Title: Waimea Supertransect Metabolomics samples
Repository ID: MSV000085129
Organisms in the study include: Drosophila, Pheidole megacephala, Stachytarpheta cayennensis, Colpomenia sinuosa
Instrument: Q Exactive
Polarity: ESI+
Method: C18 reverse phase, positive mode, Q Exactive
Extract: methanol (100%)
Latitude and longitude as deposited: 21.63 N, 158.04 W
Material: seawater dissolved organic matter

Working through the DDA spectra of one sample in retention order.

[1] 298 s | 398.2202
strong (>30%): 215.0710 [C13H11O3+ (loss of C7H21NO4)] 229.1225 271.1337 [C17H19O3+ (loss of C3H13NO4)] 275.1286 289.1444 [C17H21O4+ (loss of C3H11NO3)] 303.1596 [C18H23O4+ (loss of C2H9NO3)] 321.1695 [C18H25O5+ (loss of C2H7NO2)] 331.1544 [C19H23O5+ (loss of CH9NO2)] 349.1652 [C19H25O6+ (loss of CH7NO)]
medium (5-30%): 257.1170
ID: Likely formula C20H28O7 ([M+NH4]+, ion C20H32NO7+).

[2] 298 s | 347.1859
strong (>30%): 227.1066 [C15H15O2+ (loss of C5H12O3)] 255.1380 [C17H19O2+ (loss of C3H8O3)] 269.1553 [C18H21O2+ (loss of C2H6O3)] 287.1296 [C17H19O4+ (loss of C3H8O)] 287.1657 [C18H23O3+ (loss of C2H4O2)] 301.1813 [C19H25O3+ (loss of CH2O2)] 315.1605 [C19H23O4+ (loss of CH4O)] 329.1767 [C20H25O4+ (loss of H2O)] 347.1863 [C20H27O5+ precursor]
medium (5-30%): 315.1242
ID: Composition C20H27O5+; not identified further.

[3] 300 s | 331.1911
strong (>30%): 211.1122 [C15H15O+ (loss of C5H12O3)] 239.1072 271.1340 [C17H19O3+ (loss of C3H8O)] 271.1698 [C18H23O2+ (loss of C2H4O2)] 299.1281 299.1646 [C19H23O3+ (loss of CH4O)] 313.1808 [C20H25O3+ (loss of H2O)] 331.1910 [C20H27O4+ precursor]
medium (5-30%): 253.1230 [C17H17O2+ (loss of C3H10O2)] 285.1857 [C19H25O2+ (loss of CH2O2)]
ID: Composition C20H27O4+; not identified further.

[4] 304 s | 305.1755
strong (>30%): 101.0604 [C5H9O2+] 185.0964 [C13H13O+ (loss of C5H12O3)] 199.1123 [C14H15O+ (loss of C4H10O3)] 213.0913 227.1429 [C16H19O+ (loss of C2H6O3)] 245.1178 [C15H17O3+ (loss of C3H8O)] 245.1541 [C16H21O2+ (loss of C2H4O2)] 273.1137 273.1464 305.1747 [C18H25O4+ precursor]
ID: Composition C18H25O4+; not identified further.

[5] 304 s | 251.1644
strong (>30%): 145.1014 [C11H13+ (loss of C4H10O3)] 147.1171 [C11H15+ (loss of C4H8O3)] 159.0805 173.1324 [C13H17+ (loss of C2H6O3)] 177.0914 [C11H13O2+ (loss of C4H10O)] 191.1071 [C12H15O2+ (loss of C3H8O)] 191.1434 [C13H19O+ (loss of C2H4O2)] 205.1589 [C14H21O+ (loss of CH2O2)] 233.1541 [C15H21O2+ (loss of H2O)] 251.1650 [C15H23O3+ precursor]
ID: Likely formula C15H22O3 ([M+H]+, ion C15H23O3+).

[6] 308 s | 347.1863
strong (>30%): 213.1277 [C15H17O+ (loss of C5H10O4)] 227.1428 [C16H19O+ (loss of C4H8O4)] 241.1227 [C16H17O2+ (loss of C4H10O3)] 255.1376 [C17H19O2+ (loss of C3H8O3)] 269.1541 [C18H21O2+ (loss of C2H6O3)] 273.1492 [C17H21O3+ (loss of C3H6O2)] 287.1646 [C18H23O3+ (loss of C2H4O2)] 315.1594 [C19H23O4+ (loss of CH4O)] 329.1754 [C20H25O4+ (loss of H2O)] 347.1851 [C20H27O5+ precursor]
ID: Composition C20H27O5+; not identified further.

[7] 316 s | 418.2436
strong (>30%): 111.0445 [C6H7O2+] 129.0549 [C6H9O3+] 201.1123 [C10H17O4+]
medium (5-30%): 101.0602 [C5H9O2+] 147.0654 [C6H11O4+] 183.1018 [C10H15O3+] 255.1591 [C14H23O4+ (loss of C6H13NO4)] 329.1596 [C16H25O7+ (loss of C4H11NO)] 401.2174 [C20H33O8+ (loss of NH3)]
weak (<5%): 83.0498 [C5H7O+]
ID: Composition C20H36NO8+; not identified further.

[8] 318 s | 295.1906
strong (>30%): 85.0291 [C4H5O2+] 101.0239 [C4H5O3+ (loss of C13H22O)] 175.1120 [C12H15O+ (loss of C5H12O3)] 193.1226 [C12H17O2+ (loss of C5H10O2)] 221.1175 [C13H17O3+ (loss of C4H10O)]
medium (5-30%): 133.1015 [C10H13+ (loss of C7H14O4)] 139.1120 [C9H15O+ (loss of C8H12O3)] 203.1069 239.1279 [C13H19O4+ (loss of C4H8)] 295.1924 [C17H27O4+ precursor]
ID: Likely formula C17H26O4 ([M+H]+, ion C17H27O4+).

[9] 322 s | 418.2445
strong (>30%): 111.0446 [C6H7O2+] 129.0550 [C6H9O3+] 201.1124 [C10H17O4+] 401.2186 [C20H33O8+ (loss of NH3)]
medium (5-30%): 83.0500 [C5H7O+] 101.0604 [C5H9O2+] 147.0654 [C6H11O4+] 183.1020 [C10H15O3+] 255.1594 [C14H23O4+ (loss of C6H13NO4)] 329.1597 [C16H25O7+ (loss of C4H11NO)]
ID: Composition C20H36NO8+; not identified further.

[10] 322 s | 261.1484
strong (>30%): 201.1276 [C14H17O+ (loss of C2H4O2)] 219.1382 [C14H19O2+ (loss of C2H2O)] 229.1224 [C15H17O2+ (loss of CH4O)] 261.1485 [C16H21O3+ precursor]
medium (5-30%): 159.0806 [C11H11O+ (loss of C5H10O2)] 159.1173 [C12H15+ (loss of C4H6O3)] 173.0967 [C12H13O+ (loss of C4H8O2)] 173.1325 [C13H17+ (loss of C3H4O3)] 187.1120 [C13H15O+ (loss of C3H6O2)] 201.0909 [C13H13O2+ (loss of C3H8O)]
ID: Composition C16H21O3+; not identified further.

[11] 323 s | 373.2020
strong (>30%): 341.1755 [C21H25O4+ (loss of CH4O)] 373.2006 [C22H29O5+ precursor]
medium (5-30%): 125.0603 [C7H9O2+] 133.1015 [C10H13+] 281.1540 [C19H21O2+ (loss of C3H8O3)] 295.1696 [C20H23O2+ (loss of C2H6O3)] 313.1436 [C19H21O4+ (loss of C3H8O)] 313.1807 [C20H25O3+ (loss of C2H4O2)] 323.1650 [C21H23O3+ (loss of CH6O2)] 355.1905 [C22H27O4+ (loss of H2O)]
ID: Composition C22H29O5+; not identified further.

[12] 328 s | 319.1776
strong (>30%): 129.0186 [C5H5O4+ (loss of C10H22O3)] 185.0812 [C9H13O4+ (loss of C6H14O3)]
medium (5-30%): 101.0240 [C4H5O3+] 111.0082 [C5H3O3+] 139.0029 143.0342 [C6H7O4+ (loss of C9H20O3)]
weak (<5%): 119.0344 157.0134 259.1334 259.1720
ID: Likely formula C15H26O7 ([M+H]+, ion C15H27O7+).
Chance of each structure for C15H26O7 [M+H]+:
- CCCCOC(=O)CC(O)(CC(=O)OCCCC)C(=O)OC (in silico), p=0.12
- CCCCOC(=O)CC(O)(CC(=O)OC)C(=O)OCCCC (in silico), p=0.07
- CCCCOC(CC(=O)OC)(CC(=O)OCCC)C(=O)OC, p=0.03
- other, p=0.78
